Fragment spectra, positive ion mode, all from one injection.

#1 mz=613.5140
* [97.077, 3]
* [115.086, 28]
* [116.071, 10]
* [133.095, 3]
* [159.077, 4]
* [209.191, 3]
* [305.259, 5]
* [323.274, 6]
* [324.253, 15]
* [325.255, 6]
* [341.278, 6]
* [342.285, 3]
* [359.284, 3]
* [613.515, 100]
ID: Ion C35H69N2O6+, likely [M+H]+ of C35H68N2O6; structure open. Likely class: Carboxylic acids and derivatives. tR 11.1 min.
Chance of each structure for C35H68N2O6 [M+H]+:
  CCCCCCCCCCCCCC(O)CC(=O)OC(CCCCCCCCCCC)CC(=O)NC(CCCN)C(=O)O (in silico): 0.20
  not listed: 0.80
Assigned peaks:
  97.077 = C5H9N2+
  115.086 = C5H11N2O+
  116.071 = C5H10NO2+
  133.095 = C5H13N2O2+
  159.077 = C6H11N2O3+
  209.191 = C14H25O+
  305.259 = C19H33N2O+
  323.274 = C24H35+
  324.253 = C19H34NO3+
  341.278 = C19H37N2O3+
  613.515 = C35H69N2O6+ precursor

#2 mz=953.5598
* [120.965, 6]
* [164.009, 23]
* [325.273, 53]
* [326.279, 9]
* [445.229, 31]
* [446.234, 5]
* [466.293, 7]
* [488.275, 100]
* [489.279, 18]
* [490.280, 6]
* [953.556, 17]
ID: Ion formula C44H88N2NaO14P2+; adduct and structure open. Likely class: Glycerophospholipids. tR 7.9 min.
Assigned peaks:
  164.009 = C2H8NNaO4P+
  953.556 = C44H88N2NaO14P2+ precursor

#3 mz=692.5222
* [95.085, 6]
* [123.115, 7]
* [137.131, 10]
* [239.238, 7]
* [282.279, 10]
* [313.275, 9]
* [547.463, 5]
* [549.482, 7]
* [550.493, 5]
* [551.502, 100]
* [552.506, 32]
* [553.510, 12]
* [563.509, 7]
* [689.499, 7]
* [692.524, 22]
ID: phosphatidylethanolamine; PE 32:0; C37H74NO8P; [M+H]+. tR 12.5 min.
Assigned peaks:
  95.085 = C7H11+
  123.115 = C9H15+
  137.131 = C10H17+
  239.238 = C16H31O+
  282.279 = C18H36NO+
  313.275 = C19H37O3+
  550.493 = C31H69NO4P+ loss of C6H6O4
  551.502 = C35H67O4+ loss of C2H8NO4P
  563.509 = C36H67O4+ loss of CH8NO4P
  692.524 = C37H75NO8P+ precursor

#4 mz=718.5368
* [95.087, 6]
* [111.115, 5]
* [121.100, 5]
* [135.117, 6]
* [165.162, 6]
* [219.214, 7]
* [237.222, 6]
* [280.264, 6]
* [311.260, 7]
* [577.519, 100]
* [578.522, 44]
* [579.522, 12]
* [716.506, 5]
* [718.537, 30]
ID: PE 34:1, C39H76NO8P, [M+H]+; phosphatidylethanolamine by its class-specific fragments. tR 12.7 min.
Assigned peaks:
  121.100 = C9H13+
  135.117 = C10H15+
  237.222 = C16H29O+
  280.264 = C18H34NO+
  577.519 = C37H69O4+ loss of C2H8NO4P
  718.537 = C39H77NO8P+ precursor

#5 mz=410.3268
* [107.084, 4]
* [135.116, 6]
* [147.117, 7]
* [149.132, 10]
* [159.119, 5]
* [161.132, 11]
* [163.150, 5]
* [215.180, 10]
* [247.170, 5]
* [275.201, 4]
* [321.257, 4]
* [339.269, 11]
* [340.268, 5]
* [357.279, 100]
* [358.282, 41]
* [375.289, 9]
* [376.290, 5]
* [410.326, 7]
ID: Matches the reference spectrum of Deoxycholic acid. Formula C24H40O4, ion [M+NH4]+, structure CC(CCC(=O)O)C1CCC2C3CCC4CC(O)CCC4(C)C3CC(O)C12C. The isomer ChenoDeoxyCholic acid (CC(CCC(=O)O)C1CCC2C3C(O)CC4CC(O)CCC4(C)C3CCC12C) fits about as well. Compound class: Lipids and lipid-like molecules > Steroids and steroid derivatives. tR 7.6 min.
Assigned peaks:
  107.084 = C8H11+
  135.116 = C10H15+
  147.117 = C11H15+
  149.132 = C11H17+
  161.132 = C12H17+
  215.180 = C16H23+ loss of C8H21NO4
  321.257 = C24H33+ loss of H11NO4
  339.269 = C24H35O+ loss of H9NO3
  357.279 = C24H37O2+ loss of 2 H2O + NH3
  375.289 = C24H39O3+ loss of H2O + NH3
  410.326 = C24H44NO4+ precursor

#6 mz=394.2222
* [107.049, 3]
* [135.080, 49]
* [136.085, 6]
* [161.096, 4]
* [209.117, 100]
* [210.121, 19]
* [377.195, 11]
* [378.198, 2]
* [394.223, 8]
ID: Neutral formula C21H28O6 ([M+NH4]+); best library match Bisphenol A bis(2,3-dihydroxypropyl) ether, SMILES CC(C)(c1ccc(OCC(O)CO)cc1)c1ccc(OCC(O)CO)cc1. (Benzenoids > Benzene and substituted derivatives). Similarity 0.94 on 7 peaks. tR 5.7 min.
Assigned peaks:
  107.049 = C7H7O+
  135.080 = C9H11O+
  209.117 = C12H17O3+ (*C(C)(C)c1ccc(OCC(O)CO)cc1)
  377.195 = C21H29O6+ loss of NH3
  394.223 = C21H32NO6+ precursor

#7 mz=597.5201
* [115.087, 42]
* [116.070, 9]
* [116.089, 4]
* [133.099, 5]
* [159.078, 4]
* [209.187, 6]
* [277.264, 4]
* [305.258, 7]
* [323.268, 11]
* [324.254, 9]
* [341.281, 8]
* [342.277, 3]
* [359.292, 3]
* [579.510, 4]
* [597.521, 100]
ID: Ion C35H69N2O5+, likely [M+H]+ of C35H68N2O5; structure open. Likely class: Carboxylic acids and derivatives. tR 12.3 min.
Chance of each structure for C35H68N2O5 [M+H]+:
  CCCCCCCCCCCCCCCC(=O)OC(CCCCCCCCCCC)CC(=O)NC(CCCN)C(=O)O (in silico): 0.19
  CCCCCCCCCCCCCCCC(=O)OC(CCCCCC)CCCCCCC(=O)NC(CCCN)C(=O)O: 0.04
  CCCCCCCCCCCCCCCC(=O)NCCCC(NC(=O)CC(O)CCCCCCCCCCC)C(=O)O (in silico): 0.03
  not listed: 0.74
Assigned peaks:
  115.087 = C5H11N2O+
  116.070 = C5H10NO2+
  133.099 = C10H13+
  159.078 = C6H11N2O3+
  277.264 = C18H33N2+
  305.258 = C19H33N2O+
  323.268 = C19H35N2O2+
  324.254 = C19H34NO3+
  341.281 = C19H37N2O3+
  359.292 = C19H39N2O4+
  579.510 = C35H67N2O4+ loss of H2O
  597.521 = C35H69N2O5+ precursor

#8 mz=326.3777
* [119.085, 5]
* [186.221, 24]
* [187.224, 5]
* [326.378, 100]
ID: [M]+ of C22H48N: Didecyl-dimethylammonium, CCCCCCCCCC[N+](C)(C)CCCCCCCCCC, or an isomer much like it. Likely class: Organonitrogen compounds. tR 9.4 min.
Chance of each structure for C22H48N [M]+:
  Didecyl-dimethylammonium, CCCCCCCCCC[N+](C)(C)CCCCCCCCCC: 0.90
  not listed: 0.10
Assigned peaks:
  186.221 = C12H28N+ loss of C10H20
  326.378 = C22H48N+ precursor

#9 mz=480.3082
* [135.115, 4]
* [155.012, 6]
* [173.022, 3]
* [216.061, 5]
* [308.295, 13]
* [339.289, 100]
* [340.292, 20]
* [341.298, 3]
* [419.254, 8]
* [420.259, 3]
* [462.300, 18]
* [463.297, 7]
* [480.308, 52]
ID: [M+H]+ of LPE 18:1, C23H46NO7P (rule-based lipid annotation). tR 8.3 min.
Assigned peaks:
  308.295 = C20H38NO+ loss of C3H9O6P
  339.289 = C21H39O3+ loss of C2H8NO4P
  419.254 = C21H40O6P+ loss of C2H7NO
  462.300 = C23H45NO6P+ loss of H2O
  480.308 = C23H47NO7P+ precursor

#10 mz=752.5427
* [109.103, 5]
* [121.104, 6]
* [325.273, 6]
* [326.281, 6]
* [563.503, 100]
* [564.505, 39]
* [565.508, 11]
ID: Lipid: PG 33:1 (C39H75O10P, [M+NH4]+). tR 16.1 min.
Assigned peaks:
  325.273 = C20H37O3+
  563.503 = C36H67O4+ loss of C3H12NO6P

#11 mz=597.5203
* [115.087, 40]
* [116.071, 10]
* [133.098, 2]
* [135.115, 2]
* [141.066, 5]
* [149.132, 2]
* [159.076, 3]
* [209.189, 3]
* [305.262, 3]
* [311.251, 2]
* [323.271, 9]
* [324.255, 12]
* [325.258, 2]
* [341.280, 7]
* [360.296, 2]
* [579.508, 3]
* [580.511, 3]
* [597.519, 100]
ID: Ion C35H69N2O5+, likely [M+H]+ of C35H68N2O5; structure open. Likely class: Carboxylic acids and derivatives. tR 12.8 min.
Chance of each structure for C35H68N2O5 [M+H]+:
  CCCCCCCCCCCCCCCC(=O)OC(CCCCCCCCCCC)CC(=O)NC(CCCN)C(=O)O (in silico): 0.19
  CCCCCCCCCCCCCCCC(=O)OC(CCCCCC)CCCCCCC(=O)NC(CCCN)C(=O)O: 0.04
  CCCCCCCCCCCCCCCC(=O)NCCCC(NC(=O)CC(O)CCCCCCCCCCC)C(=O)O (in silico): 0.03
  not listed: 0.74
Assigned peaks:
  115.087 = C5H11N2O+
  116.071 = C5H10NO2+
  133.098 = C5H13N2O2+
  135.115 = C10H15+
  141.066 = C6H9N2O2+
  149.132 = C11H17+
  159.076 = C6H11N2O3+
  209.189 = C14H25O+
  305.262 = C19H33N2O+
  341.280 = C19H37N2O3+
  579.508 = C35H67N2O4+ loss of H2O
  597.519 = C35H69N2O5+ precursor

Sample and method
Source: Achromobacter
Instrument: maXis
Material: bacterial culture
Health: cystic fibrosis lung isolate
Study: MicrobialIsolates CFlungs
Accession: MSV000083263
